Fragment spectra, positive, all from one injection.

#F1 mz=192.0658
93.0699 2 C7H9+
118.0652 4 C8H8N+
120.0810 2 C8H10N+
128.0195 3
130.0654 2 C9H8N+
133.0521 2
141.9705 5
142.9785 3
146.0602 11 C9H8NO+
147.0632 2
147.0681 11 C9H9NO+•
148.0759 22 C9H10NO+
148.1123 3
170.9141 4
170.9731 10
174.0663 3
188.9251 5
192.0657 100 C10H10NO3+ precursor
ID: Ion formula C10H10NO3+; adduct and structure open. May be an in-source fragment. Estimated probability 0.96. Retention time: 1.0 min.

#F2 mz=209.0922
70.0654 12 C4H8N+
87.0442 14 C4H7O2+
93.0699 8 C7H9+
96.0443 21 C5H6NO+
105.0336 16 C7H5O+
108.0445 9 C6H6NO+
109.0649 9 C7H9O+
123.0554 11 C6H7N2O+
133.1014 11
148.1124 13
149.0598 45 C9H9O2+
151.0391 7 C8H7O3+
155.1067 8
167.0815 100 C8H11N2O2+
168.0850 10
187.9169 8
192.1020 15
209.0922 46 C10H13N2O3+ precursor
ID: Ion formula C10H13N2O3+; adduct and structure open. Estimated probability 0.97. Retention time: 1.1 min.

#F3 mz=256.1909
69.0702 5 C5H9+
70.0655 9 C4H8N+
86.0965 20 C5H12N+
89.0597 8
99.0441 6 C5H7O2+
166.0864 5
177.0546 7
181.0860 5
195.0657 9
205.0498 10
220.1696 5 C14H22NO+
223.0595 6
223.0958 6
238.1798 14 C14H24NO2+
239.1259 6
241.1069 5
249.0979 5
256.1906 100 C14H26NO3+ precursor
ID: Ion formula C14H26NO3+; adduct and structure open. Estimated probability 0.96. Retention time: 2.1 min.

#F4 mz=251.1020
70.0654 8 C4H8N+
84.0809 9 C5H10N+
86.0965 14
91.8893 7
122.0271 11
129.1026 7
162.0549 16 C9H8NO2+
163.0867 6 C9H11N2O+
203.0819 6 C11H11N2O2+
205.0971 8 C11H13N2O2+
206.0816 7 C11H12NO3+
207.0767 23 C10H11N2O3+
208.0607 7 C10H10NO4+
233.0921 59 C12H13N2O3+
233.1286 11
234.0957 9
235.1442 9
251.1025 100 C12H15N2O4+ precursor
ID: Best ion formula, uncertain: C12H15N2O4+. Estimated probability 0.79. Retention time: 1.9 min.

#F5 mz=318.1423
70.0654 3 C4H8N+
72.0810 6 C4H10N+
82.0653 3 C5H8N+
84.0809 20 C5H10N+
86.0965 3 C5H12N+
98.0966 4 C6H12N+
127.0392 5 C6H7O3+
128.0708 13 C6H10NO2+
130.0866 11 C6H12NO2+
142.0865 5 C7H12NO2+
173.1286 4 C8H17N2O2+
201.1240 4 C9H17N2O3+
203.1031 7 C8H15N2O4+
219.1340 3 C9H19N2O4+
265.1917 5
275.1365 7 C13H20N2NaO3+
301.1170 3 C14H18N2NaO4+
318.1425 100 C14H21N3NaO4+ precursor
ID: Ion formula C14H21N3NaO4+; adduct and structure open. Another ion of the same compound would help confirm this. Estimated probability 0.97. Retention time: 1.3 min.

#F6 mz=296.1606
70.0654 100 C4H8N+
71.0688 4
86.0964 10 C5H12N+
107.0493 45 C7H7O+
113.0710 15 C5H9N2O+
114.0552 24 C5H8NO2+
115.0867 10 C5H11N2O+
123.0441 5 C7H7O2+
131.0818 36 C5H11N2O2+
166.0865 4
206.1178 10 C12H16NO2+
218.1176 57 C13H16NO2+
219.1211 9
235.1438 6 C13H19N2O2+
261.1232 12 C14H17N2O3+
278.1501 9 C14H20N3O3+
279.1339 61 C14H19N2O4+
280.1373 12
ID: Ion formula C14H22N3O4+; adduct and structure open. Estimated probability 0.98. Retention time: 1.3 min.

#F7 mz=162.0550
80.9451 1
84.9598 2
105.0336 1 C7H5O+
107.0493 1 C7H7O+
116.0496 5 C8H6N+
116.9663 3
117.0530 1
134.0602 10 C8H8NO+
135.0636 1
138.0345 1
138.9861 1
139.9824 8
144.0446 7 C9H6NO+
145.0479 1
162.0549 100 C9H8NO2+ precursor
ID: Ion formula C9H8NO2+; adduct and structure open. May be an in-source fragment. Estimated probability 0.98. Retention time: 2.0 min.

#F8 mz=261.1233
70.0654 76 C4H8N+
95.0492 27 C6H7O+
104.0531 17
107.0493 30 C7H7O+
129.1025 9 C6H13N2O+
136.0760 58 C8H10NO+
146.0604 23 C9H8NO+
151.0760 15 C9H11O2+
153.0913 10 C9H13O2+
155.0818 20 C7H11N2O2+
164.9206 35
164.9305 15
188.0709 35 C11H10NO2+
209.1177 13
232.0721 20
233.0754 11
233.1296 10 C13H17N2O2+
261.1227 100 C14H17N2O3+ precursor
ID: cyclo(tyrosyl-prolyl), O=C1NC(Cc2ccc(O)cc2)C(=O)N2CCCC12 or a close isomer (C14H16N2O3, [M+H]+). Class: Carboxylic acids and derivatives. Estimated probability 1.00. Retention time: 1.5 min.
Ranked candidates for C14H16N2O3 [M+H]+: cyclo(tyrosyl-prolyl), O=C1NC(Cc2ccc(O)cc2)C(=O)N2CCCC12 (1.00); something else (0.00)

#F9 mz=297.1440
72.0810 9 C4H10N+
84.0809 9 C5H10N+
87.0442 23 C4H7O2+
94.8803 7
111.0440 10 C6H7O2+
116.0711 8 C5H10NO2+
128.0710 11 C6H10NO2+
132.0811 36 C9H10N+
141.0661 33 C6H9N2O2+
236.1438 7
251.1028 22 C12H15N2O4+
251.1391 20 C13H19N2O3+
274.7391 7
279.1172 18
279.1342 33 C14H19N2O4+
280.1191 9 C14H18NO5+
280.1368 9
297.1447 100 C14H21N2O5+ precursor
ID: Best ion formula, uncertain: C14H21N2O5+. Estimated probability 0.80. Retention time: 1.9 min.

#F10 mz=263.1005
70.0654 24 C4H8N+
72.0810 58 C4H10N+
84.0809 5 C5H10N+
86.0965 4 C5H12N+
87.0441 6 C4H7O2+
116.0707 100 C5H10NO2+
117.0741 5
120.0809 84 C8H10N+
121.0844 6
122.0714 10
160.0758 11 C10H10NO+
166.0864 8 C9H12NO2+
245.0898 48 C11H14N2NaO3+
245.1284 8
246.0755 5
246.0934 6
248.0918 5
263.1001 43 C11H16N2NaO4+ precursor
ID: Ion formula C11H16N2NaO4+; adduct and structure open. Another ion of the same compound would help confirm this. Estimated probability 0.93. Retention time: 2.0 min.

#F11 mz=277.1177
70.0654 45 C4H8N+
107.0493 34 C7H7O+
114.0553 11 C5H8NO2+
144.0810 25 C10H10N+
146.0603 14 C9H8NO+
149.0237 11 C8H5O3+
156.0809 20 C11H10N+
186.0917 100 C12H12NO+
187.0947 16
188.0710 23 C11H10NO2+
202.0870 12 C12H12NO2+
204.1018 19 C12H14NO2+
218.1176 20 C13H16NO2+
229.0972 27 C13H13N2O2+
230.0814 35 C13H12NO3+
247.1077 18 C13H15N2O3+
260.0920 21 C14H14NO4+
277.1171 30 C14H17N2O4+ precursor
ID: C14H17N2O4+; most likely C14H16N2O4 as [M+H]+. No structure assigned. Estimated probability 0.81. Retention time: 1.3 min.

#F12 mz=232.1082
72.0811 5 C4H10N+
74.0602 5 C3H8NO+
86.0601 9 C4H8NO+
86.0965 8
87.0441 3 C4H7O2+
95.0491 4 C6H7O+
97.0648 6 C6H9O+
133.0763 4 C8H9N2+
146.0713 11 C8H8N3+
169.0973 5
186.0221 4
186.0762 3
187.1078 5
196.0871 4 C12H10N3+
214.0977 72 C12H12N3O+
215.0915 3
215.1010 10
232.1078 100 C12H14N3O2+ precursor
ID: C12H14N3O2+; most likely C12H13N3O2 as [M+H]+. No structure assigned. Estimated probability 0.75. Retention time: 1.0 min.

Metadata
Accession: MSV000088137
